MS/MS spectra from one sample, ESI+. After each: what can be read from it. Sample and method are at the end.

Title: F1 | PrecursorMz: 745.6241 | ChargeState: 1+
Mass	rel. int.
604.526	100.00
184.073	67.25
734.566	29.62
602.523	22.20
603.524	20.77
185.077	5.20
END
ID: Fragments are those of a sphingomyelin. Mass fits SM 37:1;O2, C42H85N2O6P, as [M+H]+. RT = 404 s.
Peak assignments: m/z 184.073 C5H15NO4P+

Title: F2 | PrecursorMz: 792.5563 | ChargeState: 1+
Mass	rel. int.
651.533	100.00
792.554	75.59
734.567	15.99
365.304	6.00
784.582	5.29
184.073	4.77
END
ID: phosphatidylethanolamine; PE 40:6; C45H78NO8P; [M+H]+. RT = 404 s.
Peak assignments: m/z 365.304 C23H41O3+ | m/z 792.554 precursor

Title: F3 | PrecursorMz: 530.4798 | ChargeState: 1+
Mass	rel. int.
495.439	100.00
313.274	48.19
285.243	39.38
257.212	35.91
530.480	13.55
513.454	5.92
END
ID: Fragments are those of a diacylglycerol. Mass fits DG 28:0, C31H60O5, as [M+NH4]+. RT = 411 s.
Peak assignments: m/z 257.212 C15H29O3+ | m/z 285.243 C17H33O3+ | m/z 313.274 C19H37O3+ | m/z 495.439 C31H59O4+ (loss of H2O + NH3) | m/z 513.454 C31H61O5+ (loss of NH3) | m/z 530.480 precursor

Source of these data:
Organism: Homo sapiens
Method: positive mode QTOF
Material: cultured liver cells
Strain: HepG2
Title: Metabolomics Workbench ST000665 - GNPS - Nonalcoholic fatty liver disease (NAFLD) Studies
